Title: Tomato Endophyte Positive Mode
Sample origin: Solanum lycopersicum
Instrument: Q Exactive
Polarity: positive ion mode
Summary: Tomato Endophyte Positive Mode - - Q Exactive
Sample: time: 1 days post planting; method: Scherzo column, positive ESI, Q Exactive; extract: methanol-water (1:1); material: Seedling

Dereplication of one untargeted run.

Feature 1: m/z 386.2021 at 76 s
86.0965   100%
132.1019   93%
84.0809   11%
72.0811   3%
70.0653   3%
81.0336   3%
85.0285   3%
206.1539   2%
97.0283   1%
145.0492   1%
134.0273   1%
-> Level 4: C15H32NO10+.

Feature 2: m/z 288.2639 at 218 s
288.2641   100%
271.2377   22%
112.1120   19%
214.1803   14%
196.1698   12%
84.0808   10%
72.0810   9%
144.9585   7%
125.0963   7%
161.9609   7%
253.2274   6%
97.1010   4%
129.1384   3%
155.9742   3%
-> C15H34N3O2+; most likely C15H33N3O2 as [M+H]+. No structure assigned.
Annotated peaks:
  72.0810: C4H10N+
  84.0808: C5H10N+
  97.1010: C7H13+
  112.1120: C7H14N+
  125.0963: C8H13O+
  129.1384: C7H17N2+
  196.1698: C12H22NO+
  214.1803: C12H24NO2+
  253.2274: C15H29N2O+
  271.2377: C15H31N2O2+
  288.2641: precursor

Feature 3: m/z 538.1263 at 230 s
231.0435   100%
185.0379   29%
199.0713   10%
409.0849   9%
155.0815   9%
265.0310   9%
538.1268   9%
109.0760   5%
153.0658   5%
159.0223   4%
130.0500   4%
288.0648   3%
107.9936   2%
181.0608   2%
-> C18H28N5O10S2+; most likely C18H27N5O10S2 as [M+H]+. No structure assigned. Class: Carboxylic acids and derivatives.
Annotated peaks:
  109.0760: C6H9N2+
  153.0658: C7H9N2O2+
  155.0815: C7H11N2O2+
  199.0713: C8H11N2O4+
  409.0849: C13H21N4O7S2+
  538.1268: precursor

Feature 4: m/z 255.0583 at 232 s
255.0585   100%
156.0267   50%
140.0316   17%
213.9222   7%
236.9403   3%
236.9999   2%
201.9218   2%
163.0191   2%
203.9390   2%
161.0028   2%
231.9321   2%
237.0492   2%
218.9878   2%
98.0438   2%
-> C8H12N2NaO6+; most likely C8H12N2O6 as [M+Na]+. No structure assigned. Class: Carboxylic acids and derivatives.
Annotated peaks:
  140.0316: C4H7NNaO3+
  156.0267: C4H7NNaO4+
  237.0492: C8H10N2NaO5+
  255.0585: precursor
Chance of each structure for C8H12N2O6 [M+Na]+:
  2-[(2-acetamidoacetyl)amino]butanedioic acid, CC(=O)NCC(=O)NC(CC(=O)O)C(=O)O (43%)
  2-(2-formamidopropanoylamino)butanedioic acid, CC(NC=O)C(=O)NC(CC(=O)O)C(=O)O (5%)
  other (52%)

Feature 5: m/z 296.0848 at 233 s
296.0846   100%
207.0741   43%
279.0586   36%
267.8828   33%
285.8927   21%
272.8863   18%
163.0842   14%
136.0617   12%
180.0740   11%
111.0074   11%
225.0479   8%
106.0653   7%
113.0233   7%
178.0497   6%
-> The ion is C10H15N3NaO6+. This ion alone may not settle the call.
Annotated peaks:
  106.0653: C7H8N+
  111.0074: C5H3O3+
  113.0233: C5H5O3+
  163.0842: C7H12N2NaO+
  178.0497: C9H8NO3+
  180.0740: C6H11N3NaO2+
  207.0741: C8H12N2NaO3+
  225.0479: C7H10N2NaO5+
  279.0586: C10H12N2NaO6+
  296.0846: precursor

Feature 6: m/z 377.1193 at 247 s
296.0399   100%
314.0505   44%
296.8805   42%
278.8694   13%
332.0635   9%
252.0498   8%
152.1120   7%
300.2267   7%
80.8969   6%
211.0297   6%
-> Not annotated.

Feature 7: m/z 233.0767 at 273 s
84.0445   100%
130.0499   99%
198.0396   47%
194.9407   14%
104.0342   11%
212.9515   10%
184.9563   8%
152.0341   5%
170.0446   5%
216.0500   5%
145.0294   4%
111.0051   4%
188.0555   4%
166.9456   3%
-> C8H13N2O6+; most likely C8H12N2O6 as [M+H]+. No structure assigned. Class: Carboxylic acids and derivatives.
Annotated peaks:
  84.0445: C4H6NO+
  104.0342: C3H6NO3+
  130.0499: C5H8NO3+
  152.0341: C7H6NO3+
  170.0446: C7H8NO4+
  198.0396: C8H8NO5+
  216.0500: C8H10NO6+
Chance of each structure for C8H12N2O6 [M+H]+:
  5-amino-2-[(2-carboxyacetyl)amino]-5-oxopentanoic acid, NC(=O)CCC(NC(=O)CC(=O)O)C(=O)O (in silico) (19%)
  other (81%)

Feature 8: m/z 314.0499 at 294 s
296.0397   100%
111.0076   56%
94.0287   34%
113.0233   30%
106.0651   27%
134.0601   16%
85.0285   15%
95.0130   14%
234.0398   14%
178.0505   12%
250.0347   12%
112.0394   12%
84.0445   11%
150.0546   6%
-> Ion formula probably C12H12NO9+. This ion alone may not settle the call.
Annotated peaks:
  84.0445: C4H6NO+
  85.0285: C4H5O2+
  94.0287: C5H4NO+
  95.0130: C5H3O2+
  106.0651: C7H8N+
  111.0076: C5H3O3+
  112.0394: C5H6NO2+
  113.0233: C5H5O3+
  134.0601: C8H8NO+
  150.0546: C8H8NO2+
  178.0505: C9H8NO3+
  234.0398: C11H8NO5+
  250.0347: C11H8NO6+
  296.0397: C12H10NO8+
